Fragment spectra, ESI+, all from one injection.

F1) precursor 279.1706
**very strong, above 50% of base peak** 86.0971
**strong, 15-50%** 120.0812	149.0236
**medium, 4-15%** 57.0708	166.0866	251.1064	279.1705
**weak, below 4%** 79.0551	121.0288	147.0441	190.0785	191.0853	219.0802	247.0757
Fragment formulas: 166.0866 C9H12NO2+, 149.0236 C8H5O3+, 120.0812 C8H10N+, 86.0971 C5H12N+. Likely formula C15H22N2O3 ([M+H]+, ion C15H23N2O3+). (p = 0.99). Energy setting: 27.5.
Structure candidates for C15H22N2O3 [M+H]+, most likely first: H-Ile-Phe, CCC(C)C(N)C(=O)NC(Cc1ccccc1)C(=O)O 17% | H-Leu-Phe-OH, CC(C)CC(N)C(=O)NC(Cc1ccccc1)C(=O)O 6% | something else 77%

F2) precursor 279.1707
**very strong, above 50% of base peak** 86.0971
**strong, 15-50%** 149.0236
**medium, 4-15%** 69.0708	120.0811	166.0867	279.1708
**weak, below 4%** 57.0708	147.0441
Fragments: 149.0236 C8H5O3+, 86.0971 C5H12N+, 69.0708 C5H9+. Likely formula C15H22N2O3 ([M+H]+, ion C15H23N2O3+). Likely class: Carboxylic acids and derivatives. (p = 1.00). Energy setting: 27.5.
Structure candidates for C15H22N2O3 [M+H]+, most likely first: H-Ile-Phe, CCC(C)C(N)C(=O)NC(Cc1ccccc1)C(=O)O 17% | H-Leu-Phe-OH, CC(C)CC(N)C(=O)NC(Cc1ccccc1)C(=O)O 6% | something else 77%

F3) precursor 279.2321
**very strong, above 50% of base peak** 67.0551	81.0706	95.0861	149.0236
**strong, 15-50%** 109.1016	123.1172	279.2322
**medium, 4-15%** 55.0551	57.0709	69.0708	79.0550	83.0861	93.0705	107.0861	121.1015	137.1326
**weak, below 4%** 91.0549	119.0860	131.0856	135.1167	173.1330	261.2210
Peaks explained: 109.1016 C8H13+, 95.0861 C7H11+, 81.0706 C6H9+, 67.0551 C5H7+. Composition C18H31O2+; not identified further. Likely class: Fatty Acyls. (p = 1.00). Energy setting: 27.5.

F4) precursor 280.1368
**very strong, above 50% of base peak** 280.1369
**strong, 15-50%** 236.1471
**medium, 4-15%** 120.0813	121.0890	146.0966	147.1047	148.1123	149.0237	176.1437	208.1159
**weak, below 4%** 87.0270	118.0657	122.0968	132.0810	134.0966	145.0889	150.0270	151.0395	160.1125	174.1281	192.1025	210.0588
Assigned ions: 236.1471 C14H22NS+, 208.1159 C12H18NS+, 148.1123 C10H14N+, 146.0966 C10H12N+. Composition C15H22NO2S+; not identified further. (p = 0.94). Energy setting: 27.5.

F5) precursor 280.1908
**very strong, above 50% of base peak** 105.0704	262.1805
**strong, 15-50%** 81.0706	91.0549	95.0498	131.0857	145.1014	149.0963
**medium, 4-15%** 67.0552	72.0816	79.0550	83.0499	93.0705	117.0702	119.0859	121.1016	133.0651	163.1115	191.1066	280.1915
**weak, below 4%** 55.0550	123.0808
Peaks explained: 262.1805 C16H24NO2+, 105.0704 C8H9+. Composition C16H26NO3+; not identified further. (p = 1.00). Energy setting: 27.5.

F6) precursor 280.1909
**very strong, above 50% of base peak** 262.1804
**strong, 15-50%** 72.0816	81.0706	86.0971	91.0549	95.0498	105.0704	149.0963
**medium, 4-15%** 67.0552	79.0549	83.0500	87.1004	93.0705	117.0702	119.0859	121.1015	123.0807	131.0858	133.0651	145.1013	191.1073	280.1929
Composition C16H26NO3+; not identified further. (p = 1.00). Energy setting: 27.5.

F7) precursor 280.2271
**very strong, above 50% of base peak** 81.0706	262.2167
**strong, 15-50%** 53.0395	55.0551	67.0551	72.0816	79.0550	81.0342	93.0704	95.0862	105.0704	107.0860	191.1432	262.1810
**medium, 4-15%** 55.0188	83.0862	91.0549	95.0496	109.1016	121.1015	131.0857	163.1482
Fragments: 262.2167 C17H28NO+, 81.0706 C6H9+, 81.0342 C5H5O+, 79.0550 C6H7+, 72.0816 C4H10N+, 67.0551 C5H7+. Likely formula C17H29NO2 ([M+H]+, ion C17H30NO2+). (p = 0.90). Energy setting: 27.5.

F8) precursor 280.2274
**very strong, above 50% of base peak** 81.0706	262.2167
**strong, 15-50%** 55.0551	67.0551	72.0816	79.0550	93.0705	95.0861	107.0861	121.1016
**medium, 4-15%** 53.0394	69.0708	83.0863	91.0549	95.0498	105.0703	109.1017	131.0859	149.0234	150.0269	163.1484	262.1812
Fragments: 262.2167 C17H28NO+, 81.0706 C6H9+. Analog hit: rosiptor | C=C1CCC2C(CN)C(C3(C)CCC(O)CC3CO)CCC12C | [M+H]+ | delta -42.0470 | -C3H6. Likely C17H29NO2, observed as [M+H]+. The link is tentative. Energy setting: 27.5.

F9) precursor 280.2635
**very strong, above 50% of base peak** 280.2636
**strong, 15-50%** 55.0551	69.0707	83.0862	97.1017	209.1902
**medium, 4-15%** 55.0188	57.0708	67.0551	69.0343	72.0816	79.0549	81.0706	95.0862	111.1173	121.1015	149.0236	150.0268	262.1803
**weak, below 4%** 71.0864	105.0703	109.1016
Main product ions: 209.1902 C14H25O+, 69.0707 C5H9+, 55.0551 C4H7+. Composition C18H34NO+; not identified further. (p = 0.97). Energy setting: 27.5.

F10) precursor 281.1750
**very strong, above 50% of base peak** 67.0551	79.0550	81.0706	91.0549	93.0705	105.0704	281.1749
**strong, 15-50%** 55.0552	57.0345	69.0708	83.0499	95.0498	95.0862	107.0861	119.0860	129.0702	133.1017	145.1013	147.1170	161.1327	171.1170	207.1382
Peaks explained: 79.0550 C6H7+, 67.0551 C5H7+. Composition C16H25O4+; not identified further. (p = 1.00). Energy setting: 27.5.

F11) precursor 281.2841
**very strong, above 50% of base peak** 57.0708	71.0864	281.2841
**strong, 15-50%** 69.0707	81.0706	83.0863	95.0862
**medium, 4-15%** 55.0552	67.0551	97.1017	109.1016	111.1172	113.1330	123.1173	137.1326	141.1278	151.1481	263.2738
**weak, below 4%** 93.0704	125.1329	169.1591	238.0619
Fragment formulas: 95.0862 C7H11+, 71.0864 C5H11+, 57.0708 C4H9+. Composition C19H37O+; not identified further. (p = 1.00). Energy setting: 27.5.

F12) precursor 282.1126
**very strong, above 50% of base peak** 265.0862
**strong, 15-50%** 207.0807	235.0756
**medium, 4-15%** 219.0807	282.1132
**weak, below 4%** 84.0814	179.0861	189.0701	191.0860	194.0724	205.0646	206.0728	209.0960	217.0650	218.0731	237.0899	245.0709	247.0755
Assigned ions: 265.0862 C17H13O3+, 235.0756 C16H11O2+, 207.0807 C15H11O+. Composition C17H16NO3+; not identified further. Likely class: Aporphines. (p = 1.00). Energy setting: 27.5.

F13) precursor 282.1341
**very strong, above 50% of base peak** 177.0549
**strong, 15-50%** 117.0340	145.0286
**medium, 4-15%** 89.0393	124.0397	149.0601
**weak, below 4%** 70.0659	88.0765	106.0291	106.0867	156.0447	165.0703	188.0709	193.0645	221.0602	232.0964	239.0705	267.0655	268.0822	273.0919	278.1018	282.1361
Fragments: 177.0549 C10H9O3+, 145.0286 C9H5O2+. Composition C14H20NO5+; not identified further. Likely class: Cinnamic acids and derivatives. (p = 1.00). Energy setting: 27.5.

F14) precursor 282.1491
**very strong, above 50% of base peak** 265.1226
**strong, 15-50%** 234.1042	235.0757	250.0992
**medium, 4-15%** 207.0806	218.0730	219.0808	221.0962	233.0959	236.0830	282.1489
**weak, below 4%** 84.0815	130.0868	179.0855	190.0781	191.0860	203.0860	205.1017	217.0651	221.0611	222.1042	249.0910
Peaks explained: 265.1226 C18H17O2+, 233.0959 C17H13O+, 221.0962 C16H13O+, 219.0808 C16H11O+, 207.0806 C15H11O+. Composition C18H20NO2+; not identified further. (p = 1.00). Energy setting: 27.5.

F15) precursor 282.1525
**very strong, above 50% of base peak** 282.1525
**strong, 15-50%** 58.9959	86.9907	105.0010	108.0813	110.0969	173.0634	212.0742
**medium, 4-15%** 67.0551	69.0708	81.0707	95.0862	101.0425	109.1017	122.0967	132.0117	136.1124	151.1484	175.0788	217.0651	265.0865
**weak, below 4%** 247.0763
Fragments: 212.0742 C10H14NO2S+, 108.0813 C7H10N+, 105.0010 C3H5O2S+, 58.9959 C2H3S+. Composition C15H24NO2S+; not identified further. (p = 0.98). Energy setting: 27.5.

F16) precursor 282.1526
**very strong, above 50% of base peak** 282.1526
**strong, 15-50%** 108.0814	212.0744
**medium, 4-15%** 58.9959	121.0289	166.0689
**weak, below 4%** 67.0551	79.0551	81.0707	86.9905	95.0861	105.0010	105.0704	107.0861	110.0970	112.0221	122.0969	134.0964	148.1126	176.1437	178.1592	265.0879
Peaks explained: 212.0744 C10H14NO2S+, 121.0289 C7H5O2+, 108.0814 C7H10N+, 58.9959 C2H3S+. Composition C15H24NO2S+; not identified further. (p = 0.98). Energy setting: 27.5.

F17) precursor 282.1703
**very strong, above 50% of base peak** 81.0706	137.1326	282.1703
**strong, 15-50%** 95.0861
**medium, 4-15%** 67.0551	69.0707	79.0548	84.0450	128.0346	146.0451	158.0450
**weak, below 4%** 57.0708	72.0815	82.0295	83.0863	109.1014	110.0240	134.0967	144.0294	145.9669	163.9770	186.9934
Fragments: 137.1326 C10H17+, 128.0346 C5H6NO3+, 95.0861 C7H11+, 81.0706 C6H9+. Likely formula C15H23NO4 ([M+H]+, ion C15H24NO4+). (p = 0.86). Energy setting: 27.5.
Structure candidates for C15H23NO4 [M+H]+, most likely first: CC(C)=CCCC(C)=CCNC(=O)C(=O)CCC(=O)O 16% | CC(C)=CCCC(C)=CCN=C(CCC(=O)O)C(=O)O (in silico) 5% | something else 79%

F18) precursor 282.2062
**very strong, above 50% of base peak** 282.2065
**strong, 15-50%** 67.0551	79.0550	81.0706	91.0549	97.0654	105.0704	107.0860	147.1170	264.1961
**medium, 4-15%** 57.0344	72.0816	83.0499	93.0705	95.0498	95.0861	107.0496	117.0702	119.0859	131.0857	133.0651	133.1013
Assigned ions: 97.0654 C6H9O+, 79.0550 C6H7+. Likely formula C16H27NO3 ([M+H]+, ion C16H28NO3+). (p = 0.84). Energy setting: 27.5.

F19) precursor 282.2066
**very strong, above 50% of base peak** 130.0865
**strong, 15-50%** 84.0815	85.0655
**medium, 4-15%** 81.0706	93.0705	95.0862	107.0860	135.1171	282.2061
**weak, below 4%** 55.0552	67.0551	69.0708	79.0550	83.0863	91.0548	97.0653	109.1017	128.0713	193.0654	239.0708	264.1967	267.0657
Fragments: 130.0865 C6H12NO2+, 85.0655 C5H9O+, 84.0815 C5H10N+, 81.0706 C6H9+. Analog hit: a known compound | CCCCCCCCCC(=O)N=C(C(=O)O)C(C)C | [M+H]+ | delta +12.0000 | +C. So [M+H]+ of C16H27NO3. The scaffold is a hypothesis. Energy setting: 27.5.

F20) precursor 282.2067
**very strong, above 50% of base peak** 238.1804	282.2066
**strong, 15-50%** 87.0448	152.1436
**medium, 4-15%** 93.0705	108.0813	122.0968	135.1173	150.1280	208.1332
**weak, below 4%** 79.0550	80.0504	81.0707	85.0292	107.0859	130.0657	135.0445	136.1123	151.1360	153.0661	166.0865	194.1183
Peaks explained: 238.1804 C14H24NO2+, 152.1436 C10H18N+, 150.1280 C10H16N+, 87.0448 C4H7O2+. Best ion formula, uncertain: C16H28NO3+. (p = 0.79). Energy setting: 27.5.

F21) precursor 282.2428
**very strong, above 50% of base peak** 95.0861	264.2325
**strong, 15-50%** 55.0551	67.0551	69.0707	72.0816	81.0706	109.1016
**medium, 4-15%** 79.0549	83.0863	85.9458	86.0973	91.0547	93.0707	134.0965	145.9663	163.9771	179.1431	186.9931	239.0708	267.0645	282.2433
Fragment formulas: 264.2325 C17H30NO+, 95.0861 C7H11+. Composition C17H32NO2+; not identified further. (p = 1.00). Energy setting: 27.5.

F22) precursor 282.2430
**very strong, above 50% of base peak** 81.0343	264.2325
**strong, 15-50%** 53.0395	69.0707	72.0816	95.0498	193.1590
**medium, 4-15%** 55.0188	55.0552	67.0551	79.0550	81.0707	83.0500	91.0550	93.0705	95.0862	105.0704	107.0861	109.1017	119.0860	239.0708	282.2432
Assigned ions: 264.2325 C17H30NO+, 193.1590 C13H21O+, 95.0498 C6H7O+, 81.0343 C5H5O+, 72.0816 C4H10N+, 69.0707 C5H9+. Composition C17H32NO2+; not identified further. (p = 1.00). Energy setting: 27.5.

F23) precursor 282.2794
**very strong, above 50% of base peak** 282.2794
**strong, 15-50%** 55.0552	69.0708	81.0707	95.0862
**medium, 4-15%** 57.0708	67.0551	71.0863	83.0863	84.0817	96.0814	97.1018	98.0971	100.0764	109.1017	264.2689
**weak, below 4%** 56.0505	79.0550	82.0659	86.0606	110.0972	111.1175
Assigned ions: 95.0862 C7H11+, 69.0708 C5H9+. Composition C18H36NO+; not identified further. (p = 1.00). Energy setting: 27.5.

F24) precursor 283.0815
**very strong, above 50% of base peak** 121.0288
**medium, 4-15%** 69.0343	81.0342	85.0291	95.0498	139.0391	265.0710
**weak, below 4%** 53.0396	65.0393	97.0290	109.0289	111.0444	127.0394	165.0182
Fragment formulas: 139.0391 C7H7O3+, 121.0288 C7H5O2+, 81.0342 C5H5O+. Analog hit: Glucopyranose, 1-O-[(2E)-3-(2-hydroxyphenyl)-1-oxo-2-propen-1-yl]- | O=C(C=Cc1ccccc1O)OC1OC(CO)C(O)C(O)C1O | [M+H-H2O]+ | delta -26.0157 | -C2H2. That gives C13H15O7+. The link is tentative. Energy setting: 27.5.

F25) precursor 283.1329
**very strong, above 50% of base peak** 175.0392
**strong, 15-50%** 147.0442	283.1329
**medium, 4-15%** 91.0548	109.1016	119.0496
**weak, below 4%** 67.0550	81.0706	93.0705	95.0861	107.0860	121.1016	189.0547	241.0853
Composition C18H19O3+; not identified further. Likely class: Coumarins and derivatives. (p = 0.99). Energy setting: 27.5.

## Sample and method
Source given for the study: Zanthoxylum armatum
MS platform: Q Exactive
Project: Reference metabolome of Zanthoxylum armatum, several tissues, redundant spectra removed
